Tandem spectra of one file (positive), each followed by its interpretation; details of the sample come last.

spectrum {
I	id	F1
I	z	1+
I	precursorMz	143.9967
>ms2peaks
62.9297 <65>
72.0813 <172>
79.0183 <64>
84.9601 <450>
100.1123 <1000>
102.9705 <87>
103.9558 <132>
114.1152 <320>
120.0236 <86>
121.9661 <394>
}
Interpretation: Unassigned. Retention 3.5 min.

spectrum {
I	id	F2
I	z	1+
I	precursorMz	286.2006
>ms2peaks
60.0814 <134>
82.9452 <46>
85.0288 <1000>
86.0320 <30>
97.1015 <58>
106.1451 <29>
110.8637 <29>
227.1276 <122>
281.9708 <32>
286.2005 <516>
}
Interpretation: Fragments are those of a acylcarnitine. Mass fits CAR 8:1, C15H27NO4, as [M+H]+. The chain is known only by its carbons and double bonds. Retention 3.1 min.
Annotated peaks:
286.2005 C15H28NO4+ (precursor)
227.1276 C12H19O4+ loss of C3H9N
97.1015 C7H13+
85.0288 C4H5O2+
60.0814 C3H10N+

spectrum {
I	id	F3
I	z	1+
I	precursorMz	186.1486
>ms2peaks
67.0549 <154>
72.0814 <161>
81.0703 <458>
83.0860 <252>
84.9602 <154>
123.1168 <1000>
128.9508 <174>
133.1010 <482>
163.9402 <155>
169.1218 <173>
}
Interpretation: Likely formula C10H16O2 ([M+NH4]+, ion C10H20NO2+). Retention 2.8 min.
Possible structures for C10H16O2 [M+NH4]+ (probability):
0.11 3,6-dimethyl-octahydro-1-benzofuran-2-one, CC1CCC2C(C1)OC(=O)C2C
0.07 CC1COC(=O)C2C(C)CCC12
0.06 Iridodial, CC(C=O)C1CCC(C)C1C=O
0.76 other
Annotated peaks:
169.1218 C10H17O2+ loss of NH3
133.1010 C10H13+ loss of 2 H2O + NH3
123.1168 C9H15+ loss of CH5NO2
83.0860 C6H11+
81.0703 C6H9+
67.0549 C5H7+

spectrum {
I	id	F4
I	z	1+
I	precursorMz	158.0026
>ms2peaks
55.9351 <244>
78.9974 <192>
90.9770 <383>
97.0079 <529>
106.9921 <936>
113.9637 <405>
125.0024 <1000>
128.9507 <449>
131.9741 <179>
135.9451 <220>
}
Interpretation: Unassigned. Retention 3.0 min.

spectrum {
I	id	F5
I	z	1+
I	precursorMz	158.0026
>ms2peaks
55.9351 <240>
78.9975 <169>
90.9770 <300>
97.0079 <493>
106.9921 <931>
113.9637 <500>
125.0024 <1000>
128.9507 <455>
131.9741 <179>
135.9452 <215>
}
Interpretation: No annotation. Retention 2.8 min.

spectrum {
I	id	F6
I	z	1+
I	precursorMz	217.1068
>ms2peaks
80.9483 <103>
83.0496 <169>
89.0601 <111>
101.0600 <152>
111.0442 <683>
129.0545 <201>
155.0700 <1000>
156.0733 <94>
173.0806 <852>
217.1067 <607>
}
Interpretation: Composition C10H17O5+; not identified further. Retention 2.7 min.
Annotated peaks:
217.1067 C10H17O5+ (precursor)
173.0806 C8H13O4+ loss of C2H4O
155.0700 C8H11O3+ loss of C2H6O2
129.0545 C6H9O3+ loss of C4H8O2
111.0442 C6H7O2+
101.0600 C5H9O2+
89.0601 C4H9O2+
83.0496 C5H7O+

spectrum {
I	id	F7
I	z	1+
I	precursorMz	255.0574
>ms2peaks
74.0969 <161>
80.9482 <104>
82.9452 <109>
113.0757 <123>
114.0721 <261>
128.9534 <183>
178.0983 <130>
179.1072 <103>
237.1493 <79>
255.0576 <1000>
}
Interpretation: Not annotated. Retention 3.0 min.

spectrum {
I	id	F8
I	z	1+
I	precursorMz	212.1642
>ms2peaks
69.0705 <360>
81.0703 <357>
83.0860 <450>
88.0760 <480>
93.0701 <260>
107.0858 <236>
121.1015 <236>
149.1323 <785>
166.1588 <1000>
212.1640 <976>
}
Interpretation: Composition C12H22NO2+; not identified further. Retention 3.5 min.
Annotated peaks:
212.1640 C12H22NO2+ (precursor)
166.1588 C11H20N+ loss of CH2O2
149.1323 C11H17+ loss of CH5NO2
121.1015 C9H13+ loss of C3H9NO2
107.0858 C8H11+
93.0701 C7H9+
88.0760 C4H10NO+
83.0860 C6H11+
81.0703 C6H9+
69.0705 C5H9+

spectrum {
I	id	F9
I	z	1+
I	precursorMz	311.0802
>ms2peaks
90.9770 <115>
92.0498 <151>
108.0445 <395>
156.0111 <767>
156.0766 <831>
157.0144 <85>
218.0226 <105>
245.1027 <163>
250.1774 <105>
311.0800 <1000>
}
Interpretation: Formula C12H14N4O4S, ion [M+H]+. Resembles Sulfadimethoxine (COc1cc(NS(=O)(=O)c2ccc(N)cc2)nc(OC)n1) but not peak for peak; possibly an isomer. The spectrum does not separate it from Sulfadoxine (COc1ncnc(NS(=O)(=O)c2ccc(N)cc2)c1OC). Retention 3.3 min.
Annotated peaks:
311.0800 C12H15N4O4S+ (precursor)
245.1027 C12H13N4O2+ loss of H2O2S
218.0226 C6H8N3O4S+ loss of C6H7N
156.0766 C6H10N3O2+
156.0111 C6H6NO2S+
108.0445 C6H6NO+
92.0498 C6H6N+

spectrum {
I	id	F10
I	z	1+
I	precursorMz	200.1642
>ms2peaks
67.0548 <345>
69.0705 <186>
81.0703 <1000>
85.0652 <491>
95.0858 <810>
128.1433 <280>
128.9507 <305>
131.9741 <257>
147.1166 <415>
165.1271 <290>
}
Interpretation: Composition C11H22NO2+; not identified further. Retention 3.4 min.
Annotated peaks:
165.1271 C11H17O+ loss of H2O + NH3
147.1166 C11H15+ loss of 2 H2O + NH3
95.0858 C7H11+
85.0652 C5H9O+
81.0703 C6H9+
69.0705 C5H9+
67.0548 C5H7+

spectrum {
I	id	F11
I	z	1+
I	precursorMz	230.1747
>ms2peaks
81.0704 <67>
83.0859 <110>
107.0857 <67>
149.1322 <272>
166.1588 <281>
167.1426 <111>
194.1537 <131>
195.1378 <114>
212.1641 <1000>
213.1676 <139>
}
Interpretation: Likely formula C12H23NO3 ([M+H]+, ion C12H24NO3+). Class: Fatty Acyls. Retention 3.5 min.
Possible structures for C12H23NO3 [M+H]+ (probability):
0.21 12-amino-12-oxododecanoic acid, NC(=O)CCCCCCCCCCC(=O)O (in silico)
0.79 other
Annotated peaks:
212.1641 C12H22NO2+ loss of H2O
195.1378 C12H19O2+ loss of H2O + NH3
194.1537 C12H20NO+ loss of 2 H2O
167.1426 C11H19O+ loss of CH5NO2
166.1588 C11H20N+ loss of CH2O2 + H2O
149.1322 C11H17+ loss of CH7NO3
107.0857 C8H11+
83.0859 C6H11+
81.0704 C6H9+

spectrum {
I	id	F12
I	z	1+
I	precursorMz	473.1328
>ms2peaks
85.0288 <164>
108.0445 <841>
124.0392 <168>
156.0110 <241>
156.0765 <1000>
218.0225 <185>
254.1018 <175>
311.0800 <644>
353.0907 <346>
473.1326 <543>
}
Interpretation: Likely formula C18H24N4O9S ([M+H]+, ion C18H25N4O9S+). Class: Benzene and substituted derivatives. Retention 2.8 min.
Possible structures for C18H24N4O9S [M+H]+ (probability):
0.18 COc1cc(NS(=O)(=O)c2ccc(NC3OC(CO)C(O)C(O)C3O)cc2)nc(OC)n1 (in silico)
0.82 other
Annotated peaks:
473.1326 C18H25N4O9S+ (precursor)
311.0800 C12H15N4O4S+
254.1018 C12H16NO5+
218.0225 C6H8N3O4S+
156.0765 C6H10N3O2+
156.0110 C6H6NO2S+
124.0392 C6H6NO2+
108.0445 C6H6NO+
85.0288 C4H5O2+

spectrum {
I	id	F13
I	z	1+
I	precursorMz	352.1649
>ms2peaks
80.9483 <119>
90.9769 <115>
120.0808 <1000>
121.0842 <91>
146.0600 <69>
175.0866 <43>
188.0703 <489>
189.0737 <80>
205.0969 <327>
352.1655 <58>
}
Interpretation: C20H21N3O3, seen as [M+H]+. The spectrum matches H-phe-trp-oh, NC(Cc1ccccc1)C(=O)NC(Cc1c[nH]c2ccccc12)C(=O)O (MSI level 2). Compound class: Carboxylic acids and derivatives. Retention 2.9 min.
Annotated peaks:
352.1655 C20H22N3O3+ (precursor)
205.0969 C11H13N2O2+
188.0703 C11H10NO2+
175.0866 C10H11N2O+
146.0600 C9H8NO+
120.0808 C8H10N+ phenylalanine immonium

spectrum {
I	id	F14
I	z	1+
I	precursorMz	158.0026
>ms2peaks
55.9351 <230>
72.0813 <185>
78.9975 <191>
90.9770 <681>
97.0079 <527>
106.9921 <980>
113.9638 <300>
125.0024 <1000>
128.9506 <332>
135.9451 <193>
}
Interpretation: Unknown. Retention 3.6 min.

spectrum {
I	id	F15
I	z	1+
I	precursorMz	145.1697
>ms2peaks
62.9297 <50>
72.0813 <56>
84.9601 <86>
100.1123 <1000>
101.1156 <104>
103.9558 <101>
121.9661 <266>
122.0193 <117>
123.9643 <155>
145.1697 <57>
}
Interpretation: Likely formula C8H20N2 ([M+H]+, ion C8H21N2+). Class: Organonitrogen compounds. Retention 2.8 min.
Possible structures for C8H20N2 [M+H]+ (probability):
0.28 N,N'-diethylbutane-1,4-diamine, CCNCCCCNCC
0.72 other
Annotated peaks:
145.1697 C8H21N2+ (precursor)
100.1123 C6H14N+ loss of C2H7N
72.0813 C4H10N+ loss of C4H11N

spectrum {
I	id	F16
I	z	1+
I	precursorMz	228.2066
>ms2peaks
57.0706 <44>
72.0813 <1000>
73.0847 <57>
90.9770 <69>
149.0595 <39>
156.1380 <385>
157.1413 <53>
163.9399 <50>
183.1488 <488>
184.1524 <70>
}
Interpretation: Composition C12H26N3O+; not identified further. Retention 3.1 min.
Annotated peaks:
183.1488 C10H19N2O+ loss of C2H7N
156.1380 C9H18NO+ loss of C3H8N2
72.0813 C4H10N+
57.0706 C4H9+

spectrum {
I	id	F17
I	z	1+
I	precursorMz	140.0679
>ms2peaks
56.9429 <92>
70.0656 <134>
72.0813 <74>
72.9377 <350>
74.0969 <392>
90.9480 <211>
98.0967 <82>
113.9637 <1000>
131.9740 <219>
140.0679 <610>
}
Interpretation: No confident match or formula. Retention 2.9 min.

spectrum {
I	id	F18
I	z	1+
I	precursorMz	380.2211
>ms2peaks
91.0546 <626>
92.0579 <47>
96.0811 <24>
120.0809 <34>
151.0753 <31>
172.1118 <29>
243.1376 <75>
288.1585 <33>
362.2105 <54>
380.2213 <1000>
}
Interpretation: [M+H]+ of donepezil (C24H29NO3); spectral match. COc1cc2c(cc1OC)C(=O)C(CC1CCN(Cc3ccccc3)CC1)C2. Retention 3.3 min.
Annotated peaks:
380.2213 C24H30NO3+ (precursor)
362.2105 C24H28NO2+ loss of H2O
288.1585 C17H22NO3+ loss of C7H8
243.1376 C16H19O2+
172.1118 C12H14N+
151.0753 C9H11O2+
120.0809 C8H10N+
96.0811 C6H10N+
91.0546 C7H7+ benzyl/tropylium

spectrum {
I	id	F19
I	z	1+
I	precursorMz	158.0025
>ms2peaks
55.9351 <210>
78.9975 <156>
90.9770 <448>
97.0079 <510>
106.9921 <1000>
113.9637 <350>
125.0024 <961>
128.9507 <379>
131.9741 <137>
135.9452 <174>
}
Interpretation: Not annotated. Retention 3.2 min.

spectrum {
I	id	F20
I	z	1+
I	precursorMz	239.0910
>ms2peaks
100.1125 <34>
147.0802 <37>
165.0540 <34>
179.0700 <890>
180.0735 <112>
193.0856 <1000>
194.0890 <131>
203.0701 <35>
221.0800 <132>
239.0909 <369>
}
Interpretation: Likely formula C12H14O5 ([M+H]+, ion C12H15O5+). Retention 2.8 min.
Possible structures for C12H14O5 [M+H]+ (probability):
0.20 3-carboxy-4-methyl-5-propylene-2-furanpropanoic acid, CC=Cc1oc(CCC(=O)O)c(C(=O)O)c1C
0.14 3,4-dimethyl-5-carboxyethyl-2-furanacrylic acid, Cc1c(C=CC(=O)O)oc(CCC(=O)O)c1C
0.04 CC1=CC(=O)C(CC(=O)O)(CC(=O)O)C(C)=C1
0.03 CC1=CC=C(C)C(CC(=O)O)(CC(=O)O)C1=O
0.59 other
Annotated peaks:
239.0909 C12H15O5+ (precursor)
221.0800 C12H13O4+ loss of H2O
193.0856 C11H13O3+ loss of CH2O2
179.0700 C10H11O3+ loss of C2H4O2

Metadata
Species: Homo sapiens
Mass spectrometer: Q Exactive
Material: blood plasma
Dataset: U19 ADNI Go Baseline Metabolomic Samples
